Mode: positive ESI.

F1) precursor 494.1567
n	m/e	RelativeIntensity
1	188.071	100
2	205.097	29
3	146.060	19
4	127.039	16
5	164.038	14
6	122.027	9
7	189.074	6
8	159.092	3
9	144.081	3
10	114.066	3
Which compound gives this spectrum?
No annotation. Elutes at 0.9 min.

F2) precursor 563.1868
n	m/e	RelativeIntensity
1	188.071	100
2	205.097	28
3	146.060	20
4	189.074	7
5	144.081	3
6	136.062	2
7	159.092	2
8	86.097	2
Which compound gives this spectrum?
Not annotated. Elutes at 0.9 min.

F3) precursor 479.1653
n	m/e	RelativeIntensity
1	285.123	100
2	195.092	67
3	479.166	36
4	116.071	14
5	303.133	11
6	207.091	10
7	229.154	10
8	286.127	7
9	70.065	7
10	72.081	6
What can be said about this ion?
Likely formula C22H26N2O10 ([M+H]+, ion C22H27N2O10+). Elutes at 1.0 min.
Possible structures for C22H26N2O10 [M+H]+ (probability): O=C(O)C1OC(OC(CC(O)C(O)CO)c2nccc3c2[nH]c2ccccc23)C(O)C(O)C1O (in silico) (14%); O=C(O)C1OC(OC(CC(O)c2nccc3c2[nH]c2ccccc23)C(O)CO)C(O)C(O)C1O (in silico) (6%); not listed (80%)
Peaks: 70.065 C4H8N+; 72.081 C4H10N+; 116.071 C5H10NO2+; 195.092 C13H11N2+; 207.091 C14H11N2+; 229.154 C11H21N2O3+; 285.123 C16H17N2O3+; 303.133 C16H19N2O4+; 479.166 C22H27N2O10+ precursor

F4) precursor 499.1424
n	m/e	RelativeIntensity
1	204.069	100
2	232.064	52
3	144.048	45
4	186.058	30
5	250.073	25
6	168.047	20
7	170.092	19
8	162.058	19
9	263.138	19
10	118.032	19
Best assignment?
The ion is C18H31N2O10S2+. Likely class: Carboxylic acids and derivatives. Elutes at 1.1 min.
Peaks: 118.032 C4H8NOS+; 144.048 C6H10NOS+; 162.058 C6H12NO2S+; 168.047 C8H10NOS+; 186.058 C8H12NO2S+; 204.069 C8H14NO3S+; 232.064 C9H14NO4S+; 263.138 C14H19N2O3+

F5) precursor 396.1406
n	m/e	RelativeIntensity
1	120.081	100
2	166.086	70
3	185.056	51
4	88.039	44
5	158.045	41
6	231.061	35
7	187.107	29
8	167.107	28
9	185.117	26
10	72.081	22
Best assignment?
Likely formula C17H21N3O8 ([M+H]+, ion C17H22N3O8+). Elutes at 1.1 min.
Possible structures for C17H21N3O8 [M+H]+ (probability): Asp-Asp-Phe, NC(CC(=O)O)C(=O)NC(CC(=O)O)C(=O)NC(Cc1ccccc1)C(=O)O (49%); not listed (51%)
Peaks: 72.081 C4H10N+; 88.039 C3H6NO2+; 120.081 C8H10N+; 158.045 C6H8NO4+; 166.086 C9H12NO2+; 167.107 C10H15O2+; 185.056 C7H9N2O4+; 185.117 C10H17O3+; 187.107 C8H15N2O3+; 231.061 C8H11N2O6+

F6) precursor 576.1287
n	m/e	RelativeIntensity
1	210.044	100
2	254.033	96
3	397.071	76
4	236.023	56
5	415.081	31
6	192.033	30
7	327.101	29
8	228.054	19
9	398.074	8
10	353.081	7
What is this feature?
No annotation. Elutes at 1.3 min.

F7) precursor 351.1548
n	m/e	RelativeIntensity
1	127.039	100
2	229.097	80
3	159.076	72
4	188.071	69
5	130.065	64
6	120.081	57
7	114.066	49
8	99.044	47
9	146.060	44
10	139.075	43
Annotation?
Likely formula C17H22N2O6 ([M+H]+, ion C17H23N2O6+). Elutes at 1.4 min.
Peaks: 99.044 C5H7O2+; 120.081 C8H10N+; 127.039 C6H7O3+; 130.065 C9H8N+; 139.075 C8H11O2+; 146.060 C9H8NO+; 159.076 C6H11N2O3+; 188.071 C11H10NO2+; 229.097 C13H13N2O2+

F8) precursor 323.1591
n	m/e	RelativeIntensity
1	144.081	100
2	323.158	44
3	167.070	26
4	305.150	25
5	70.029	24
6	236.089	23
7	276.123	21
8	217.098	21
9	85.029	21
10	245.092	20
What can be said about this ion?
Tentative composition C16H23N2O5+. Elutes at 1.4 min.
Possible structures (probability): 2-(hydroxymethyl)-6-(naphthalen-1-ylamino)oxane-3,4,5-triol, OCC1OC(Nc2cccc3ccccc23)C(O)C(O)C1O as [M+NH4]+ (15%); NCCc1cn(C2OC(CO)C(O)C(O)C2O)c2ccccc12 as [M+H]+ (12%); not listed (73%)
Peaks: 70.029 C3H4NO+; 85.029 C4H5O2+; 144.081 C10H10N+; 167.070 C9H11O3+; 217.098 C12H13N2O2+; 245.092 C13H13N2O3+; 276.123 C15H18NO4+; 305.150 C16H21N2O4+; 323.158 C16H23N2O5+ precursor

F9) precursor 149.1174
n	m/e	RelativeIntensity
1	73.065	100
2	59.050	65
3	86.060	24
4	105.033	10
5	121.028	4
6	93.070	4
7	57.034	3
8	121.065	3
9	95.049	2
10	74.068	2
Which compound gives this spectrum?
Likely formula C7H16O3 ([M+H]+, ion C7H17O3+). Likely class: Organooxygen compounds. Elutes at 1.4 min.
Peaks: 59.050 C3H7O+; 73.065 C4H9O+

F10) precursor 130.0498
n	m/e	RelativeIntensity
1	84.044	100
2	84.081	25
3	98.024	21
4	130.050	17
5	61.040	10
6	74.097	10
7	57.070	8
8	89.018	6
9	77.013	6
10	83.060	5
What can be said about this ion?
The ion is C5H8NO3+. Elutes at 1.4 min.
Peaks: 84.044 C4H6NO+; 98.024 C4H4NO2+; 130.050 C5H8NO3+ precursor

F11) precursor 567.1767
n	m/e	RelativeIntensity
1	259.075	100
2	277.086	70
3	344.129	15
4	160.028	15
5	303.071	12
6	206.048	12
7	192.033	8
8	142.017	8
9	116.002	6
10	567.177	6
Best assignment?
Not annotated. Elutes at 1.5 min.

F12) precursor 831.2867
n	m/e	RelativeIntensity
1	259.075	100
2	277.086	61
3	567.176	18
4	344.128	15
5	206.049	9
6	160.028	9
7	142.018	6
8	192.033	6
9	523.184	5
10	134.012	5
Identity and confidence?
Not annotated. Elutes at 1.5 min.

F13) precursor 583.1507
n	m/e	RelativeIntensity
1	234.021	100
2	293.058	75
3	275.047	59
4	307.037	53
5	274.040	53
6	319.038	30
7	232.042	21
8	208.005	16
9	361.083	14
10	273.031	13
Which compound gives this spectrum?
No confident match or formula. Elutes at 1.5 min.

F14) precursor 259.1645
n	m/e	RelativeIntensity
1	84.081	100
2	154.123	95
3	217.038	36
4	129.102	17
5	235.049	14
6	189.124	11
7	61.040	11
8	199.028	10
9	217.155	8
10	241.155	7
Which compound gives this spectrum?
Likely formula C12H22N2O4 ([M+H]+, ion C12H23N2O4+). Elutes at 1.5 min.
Possible structures for C12H22N2O4 [M+H]+ (probability): CCCC(=O)NCCCCC(NC(C)=O)C(=O)O (in silico) (12%); not listed (88%)
Peaks: 84.081 C5H10N+; 129.102 C6H13N2O+; 154.123 C9H16NO+; 189.124 C8H17N2O3+; 217.155 C10H21N2O3+; 241.155 C12H21N2O3+

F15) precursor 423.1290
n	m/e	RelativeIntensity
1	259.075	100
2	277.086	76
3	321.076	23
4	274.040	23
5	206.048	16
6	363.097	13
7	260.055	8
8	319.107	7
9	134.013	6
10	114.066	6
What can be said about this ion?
Unassigned. Elutes at 1.6 min.

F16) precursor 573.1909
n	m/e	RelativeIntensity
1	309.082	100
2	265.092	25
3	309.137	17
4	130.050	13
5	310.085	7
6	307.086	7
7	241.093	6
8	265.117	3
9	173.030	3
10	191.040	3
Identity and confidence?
No confident match or formula. Elutes at 1.6 min.

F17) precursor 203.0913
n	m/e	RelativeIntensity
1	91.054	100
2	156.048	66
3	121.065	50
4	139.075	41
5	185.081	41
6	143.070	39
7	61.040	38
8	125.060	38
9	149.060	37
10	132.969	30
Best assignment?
The ion is C9H15O5+. Elutes at 1.7 min.
Peaks: 91.054 C7H7+; 121.065 C8H9O+; 125.060 C7H9O2+; 139.075 C8H11O2+; 143.070 C7H11O3+; 149.060 C9H9O2+; 185.081 C9H13O4+

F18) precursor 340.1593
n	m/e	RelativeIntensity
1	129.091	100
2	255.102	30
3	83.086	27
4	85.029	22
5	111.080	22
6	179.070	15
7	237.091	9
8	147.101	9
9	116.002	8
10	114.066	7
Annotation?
Likely formula C13H22O9 ([M+NH4]+, ion C13H26NO9+). Elutes at 1.7 min.
Peaks: 83.086 C6H11+; 85.029 C4H5O2+; 111.080 C7H11O+; 129.091 C7H13O2+; 147.101 C7H15O3+; 179.070 C10H11O3+

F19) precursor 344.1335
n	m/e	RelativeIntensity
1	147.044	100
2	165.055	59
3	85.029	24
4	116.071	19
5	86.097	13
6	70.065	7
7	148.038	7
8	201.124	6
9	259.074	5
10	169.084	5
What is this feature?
The ion is C15H22NO8+. Elutes at 1.7 min.
Peaks: 85.029 C4H5O2+; 147.044 C9H7O2+; 165.055 C9H9O3+

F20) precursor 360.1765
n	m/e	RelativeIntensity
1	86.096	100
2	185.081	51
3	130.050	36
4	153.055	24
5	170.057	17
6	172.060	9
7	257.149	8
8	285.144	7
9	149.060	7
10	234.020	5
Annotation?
Likely formula C15H25N3O7 ([M+H]+, ion C15H26N3O7+). Elutes at 1.7 min.
Possible structures for C15H25N3O7 [M+H]+ (probability): CC(=O)NC(CCC(=O)NC(CC(C)C)C(=O)NCC(=O)O)C(=O)O (in silico) (12%); not listed (88%)
Peaks: 86.096 C5H12N+; 130.050 C5H8NO3+; 149.060 C9H9O2+; 153.055 C8H9O3+; 170.057 C8H10O4+•; 172.060 C7H10NO4+; 185.081 C9H13O4+; 257.149 C12H21N2O4+; 285.144 C13H21N2O5+

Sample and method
Organism or sample type: Homo sapiens
MS platform: Q Exactive
Preparation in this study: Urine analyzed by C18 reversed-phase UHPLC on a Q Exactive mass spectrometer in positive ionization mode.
Run details: clinical group: type 1 diabetes; material: urine; method: C18 RP-UHPLC positive mode, Q Exactive
Study: SEED Grants - - Urine
MassIVE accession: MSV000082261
